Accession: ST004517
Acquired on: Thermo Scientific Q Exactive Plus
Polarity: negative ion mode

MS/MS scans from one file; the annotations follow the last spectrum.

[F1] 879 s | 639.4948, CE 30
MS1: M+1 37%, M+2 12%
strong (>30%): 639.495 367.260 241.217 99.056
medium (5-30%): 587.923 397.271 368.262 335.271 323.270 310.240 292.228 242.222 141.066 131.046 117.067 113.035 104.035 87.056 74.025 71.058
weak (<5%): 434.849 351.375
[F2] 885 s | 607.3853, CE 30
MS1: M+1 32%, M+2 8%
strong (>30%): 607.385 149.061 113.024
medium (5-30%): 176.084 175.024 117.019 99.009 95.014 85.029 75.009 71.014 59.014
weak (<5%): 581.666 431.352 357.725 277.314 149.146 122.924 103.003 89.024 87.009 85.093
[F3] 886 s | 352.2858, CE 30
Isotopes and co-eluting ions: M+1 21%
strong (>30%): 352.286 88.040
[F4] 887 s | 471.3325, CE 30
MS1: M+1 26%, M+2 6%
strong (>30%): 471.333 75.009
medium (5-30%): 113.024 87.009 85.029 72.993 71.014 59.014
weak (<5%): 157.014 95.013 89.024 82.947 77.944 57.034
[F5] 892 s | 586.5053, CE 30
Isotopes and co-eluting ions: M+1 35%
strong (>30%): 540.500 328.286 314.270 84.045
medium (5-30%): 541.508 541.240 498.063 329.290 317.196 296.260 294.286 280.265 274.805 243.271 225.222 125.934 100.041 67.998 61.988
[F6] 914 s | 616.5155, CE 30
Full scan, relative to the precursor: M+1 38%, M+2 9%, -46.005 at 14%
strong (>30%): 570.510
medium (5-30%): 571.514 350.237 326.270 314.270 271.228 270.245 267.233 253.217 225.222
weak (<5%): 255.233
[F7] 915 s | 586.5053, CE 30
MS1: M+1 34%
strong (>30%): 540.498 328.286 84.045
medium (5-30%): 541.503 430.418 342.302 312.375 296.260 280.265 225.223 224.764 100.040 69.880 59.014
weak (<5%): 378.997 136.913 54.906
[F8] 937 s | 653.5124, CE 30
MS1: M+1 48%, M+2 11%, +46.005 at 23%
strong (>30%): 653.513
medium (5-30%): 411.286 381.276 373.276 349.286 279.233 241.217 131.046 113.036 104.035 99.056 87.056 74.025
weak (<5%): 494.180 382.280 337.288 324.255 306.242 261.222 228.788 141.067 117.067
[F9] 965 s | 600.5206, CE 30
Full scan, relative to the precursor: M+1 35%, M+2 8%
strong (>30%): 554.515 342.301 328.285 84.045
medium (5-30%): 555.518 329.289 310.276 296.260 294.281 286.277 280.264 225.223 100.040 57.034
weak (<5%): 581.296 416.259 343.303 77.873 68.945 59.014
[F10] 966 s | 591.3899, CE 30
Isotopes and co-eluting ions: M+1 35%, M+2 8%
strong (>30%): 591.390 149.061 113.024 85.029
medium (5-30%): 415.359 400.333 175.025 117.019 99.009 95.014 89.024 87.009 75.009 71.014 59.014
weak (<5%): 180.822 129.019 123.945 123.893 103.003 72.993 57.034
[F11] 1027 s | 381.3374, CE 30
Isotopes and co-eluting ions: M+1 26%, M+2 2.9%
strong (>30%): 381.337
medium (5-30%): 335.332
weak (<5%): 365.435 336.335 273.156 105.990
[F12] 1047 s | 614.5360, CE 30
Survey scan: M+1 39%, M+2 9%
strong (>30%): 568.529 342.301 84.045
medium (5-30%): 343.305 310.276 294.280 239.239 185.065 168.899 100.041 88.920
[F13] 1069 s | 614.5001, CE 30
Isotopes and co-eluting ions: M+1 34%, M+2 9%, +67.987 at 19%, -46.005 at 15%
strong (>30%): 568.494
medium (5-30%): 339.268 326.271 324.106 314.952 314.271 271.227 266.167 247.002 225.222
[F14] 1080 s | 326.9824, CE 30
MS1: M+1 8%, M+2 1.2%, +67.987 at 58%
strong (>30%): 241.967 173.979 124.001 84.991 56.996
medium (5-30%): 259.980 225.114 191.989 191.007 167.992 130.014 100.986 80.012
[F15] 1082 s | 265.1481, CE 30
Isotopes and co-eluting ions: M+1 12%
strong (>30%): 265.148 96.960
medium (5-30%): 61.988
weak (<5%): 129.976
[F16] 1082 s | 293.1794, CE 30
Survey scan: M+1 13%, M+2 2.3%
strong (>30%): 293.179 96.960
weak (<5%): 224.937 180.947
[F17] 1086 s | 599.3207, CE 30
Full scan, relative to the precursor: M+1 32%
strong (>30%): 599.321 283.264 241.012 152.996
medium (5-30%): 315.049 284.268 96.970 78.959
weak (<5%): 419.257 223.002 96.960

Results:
F1 (639.4948): The ion is C36H67N2O7-. Likely class: Carboxylic acids and derivatives.
Peak assignments: m/z 639.495 C36H67N2O7- (precursor); m/z 397.271 C21H37N2O5-; m/z 367.260 C20H35N2O4-; m/z 351.375 C23H47N2-; m/z 335.271 C20H35N2O2-; m/z 323.270 C19H35N2O2-; m/z 310.240 C18H32NO3-; m/z 292.228 C18H30NO2-; m/z 241.217 C15H29O2-; m/z 141.066 C6H9N2O2-; m/z 131.046 C4H7N2O3-; m/z 117.067 C4H9N2O2-; m/z 113.035 C4H5N2O2-; m/z 104.035 C3H6NO3-; m/z 99.056 C4H7N2O-; m/z 87.056 C3H7N2O-; m/z 74.025 C2H4NO2-
F2 (607.3853): Likely formula C34H56O9 ([M-H]-, ion C34H55O9-).
Peak assignments: m/z 607.385 C34H55O9- (precursor); m/z 431.352 C28H47O3-; m/z 176.084 C11H12O2-•; m/z 175.024 C6H7O6-; m/z 149.061 C9H9O2-; m/z 117.019 C4H5O4-; m/z 113.024 C5H5O3-; m/z 103.003 C3H3O4-; m/z 99.009 C4H3O3-; m/z 95.014 C5H3O2-; m/z 89.024 C3H5O3-; m/z 87.009 C3H3O3-; m/z 85.029 C4H5O2-; m/z 75.009 C2H3O3-; m/z 71.014 C3H3O2-; m/z 59.014 C2H3O2-
F3 (352.2858): Likely formula C21H39NO3 ([M-H]-, ion C21H38NO3-). Likely class: Carboxylic acids and derivatives. (p = 0.95).
Peak assignments: m/z 352.286 C21H38NO3- (precursor); m/z 88.040 C3H6NO2-
F4 (471.3325): Best ion formula, uncertain: C26H47O7-.
Peak assignments: m/z 471.333 C26H47O7- (precursor); m/z 157.014 C6H5O5-; m/z 113.024 C5H5O3-; m/z 95.013 C5H3O2-; m/z 89.024 C3H5O3-; m/z 87.009 C3H3O3-; m/z 85.029 C4H5O2-; m/z 75.009 C2H3O3-; m/z 72.993 C2HO3-; m/z 71.014 C3H3O2-; m/z 59.014 C2H3O2-; m/z 57.034 C3H5O-
F5 (586.5053): The ion is C34H68NO6-. Likely class: Sphingolipids.
Peak assignments: m/z 540.500 C33H66NO4- loss of CH2O2; m/z 328.286 C19H38NO3-; m/z 317.196 C16H29O6-; m/z 314.270 C18H36NO3-; m/z 296.260 C18H34NO2-; m/z 280.265 C18H34NO-; m/z 225.222 C15H29O-; m/z 100.041 C4H6NO2-; m/z 84.045 C4H6NO-
F6 (616.5155): The ion is C35H70NO7-. Likely class: Sphingolipids. (p = 0.99).
Peak assignments: m/z 570.510 C34H68NO5- loss of CH2O2; m/z 326.270 C19H36NO3-; m/z 314.270 C18H36NO3-; m/z 271.228 C16H31O3-; m/z 270.245 C16H32NO2-; m/z 267.233 C17H31O2-; m/z 255.233 C16H31O2-; m/z 253.217 C16H29O2-; m/z 225.222 C15H29O-
F7 (586.5053): The ion is C34H68NO6-. Likely class: Sphingolipids. (p = 1.00).
Peak assignments: m/z 540.498 C33H66NO4- loss of CH2O2; m/z 342.302 C20H40NO3-; m/z 328.286 C19H38NO3-; m/z 296.260 C18H34NO2-; m/z 280.265 C18H34NO-; m/z 225.223 C15H29O-; m/z 100.040 C4H6NO2-; m/z 84.045 C4H6NO-; m/z 59.014 C2H3O2-
F8 (653.5124): Likely formula C37H70N2O7 ([M-H]-, ion C37H69N2O7-). Likely class: Carboxylic acids and derivatives.
Peak assignments: m/z 653.513 C37H69N2O7- (precursor); m/z 411.286 C22H39N2O5-; m/z 381.276 C21H37N2O4-; m/z 349.286 C21H37N2O2-; m/z 324.255 C19H34NO3-; m/z 279.233 C18H31O2-; m/z 261.222 C18H29O-; m/z 241.217 C15H29O2-; m/z 141.067 C6H9N2O2-; m/z 131.046 C4H7N2O3-; m/z 117.067 C4H9N2O2-; m/z 113.036 C4H5N2O2-; m/z 104.035 C3H6NO3-; m/z 99.056 C4H7N2O-; m/z 87.056 C3H7N2O-; m/z 74.025 C2H4NO2-
Chance of each structure for C37H70N2O7 [M-H]-: 48% CC(C)CCCCCCCCCCCC(=O)OC(CCCCCCCCCCCC(C)C)CC(=O)NCC(=O)NC(CO)C(=O)O; 9% CCCC(C)CCCCCCCCCC(CC(=O)NCC(=O)NC(CO)C(=O)O)OC(=O)CCCCCCCCCCCC(C)C; 8% NAGlySer 15:0/17:0, CCCCCCCCCCCCCCC(=O)OC(CCCCCCCC)CCCCCCCC(=O)NCC(=O)NC(CO)C(=O)O; 35% other
F9 (600.5206): The ion is C35H70NO6-. Likely class: Sphingolipids. (p = 1.00).
Peak assignments: m/z 554.515 C34H68NO4- loss of CH2O2; m/z 342.301 C20H40NO3-; m/z 328.285 C19H38NO3-; m/z 310.276 C19H36NO2-; m/z 296.260 C18H34NO2-; m/z 294.281 C19H36NO-; m/z 280.264 C18H34NO-; m/z 225.223 C15H29O-; m/z 100.040 C4H6NO2-; m/z 84.045 C4H6NO-; m/z 57.034 C3H5O-
F10 (591.3899): The ion is C34H55O8-. Likely class: Prenol lipids. (p = 0.97).
Peak assignments: m/z 591.390 C34H55O8- (precursor); m/z 415.359 C28H47O2-; m/z 400.333 C27H44O2-•; m/z 175.025 C6H7O6-; m/z 149.061 C9H9O2-; m/z 129.019 C5H5O4-; m/z 117.019 C4H5O4-; m/z 113.024 C5H5O3-; m/z 103.003 C3H3O4-; m/z 99.009 C4H3O3-; m/z 95.014 C5H3O2-; m/z 89.024 C3H5O3-; m/z 87.009 C3H3O3-; m/z 85.029 C4H5O2-; m/z 75.009 C2H3O3-; m/z 72.993 C2HO3-; m/z 71.014 C3H3O2-; m/z 59.014 C2H3O2-; m/z 57.034 C3H5O-
F11 (381.3374): The ion is C24H45O3-. Likely class: Fatty Acyls.
Peak assignments: m/z 381.337 C24H45O3- (precursor); m/z 335.332 C23H43O- loss of CH2O2
F12 (614.5360): The ion is C36H72NO6-. Likely class: Sphingolipids. (p = 1.00).
Peak assignments: m/z 568.529 C35H70NO4- loss of CH2O2; m/z 342.301 C20H40NO3-; m/z 310.276 C19H36NO2-; m/z 294.280 C19H36NO-; m/z 239.239 C16H31O-; m/z 100.041 C4H6NO2-; m/z 84.045 C4H6NO-
F13 (614.5001): The ion is C35H68NO7-. Likely class: Sphingolipids.
Peak assignments: m/z 568.494 C34H66NO5- loss of CH2O2; m/z 271.227 C16H31O3-; m/z 225.222 C15H29O-
F14 (326.9824): No confident match or formula.
F15 (265.1481): The ion is C12H25O4S-. Likely class: Organic sulfuric acids and derivatives.
Peak assignments: m/z 265.148 C12H25O4S- (precursor); m/z 96.960 HO4S-
F16 (293.1794): Likely formula C14H30O4S ([M-H]-, ion C14H29O4S-). Likely class: Organic sulfuric acids and derivatives. (p = 0.97).
Peak assignments: m/z 293.179 C14H29O4S- (precursor); m/z 96.960 HO4S-
Chance of each structure for C14H30O4S [M-H]-: 30% Myristyl sulfate, CCCCCCCCCCCCCCOS(=O)(=O)O; 14% sodium-tetradecyl-sulfate, CCCCC(CC)CCC(CC(C)C)OS(=O)(=O)O; 56% other
F17 (599.3207): Lipid: LPI 18:0 (C27H53O12P, [M-H]-).
Peak assignments: m/z 599.321 C27H52O12P- (precursor); m/z 315.049 C9H16O10P-; m/z 283.264 C18H35O2-; m/z 241.012 C6H10O8P-; m/z 223.002 C6H8O7P-; m/z 152.996 C3H6O5P-; m/z 96.970 H2O4P-; m/z 78.959 O3P-
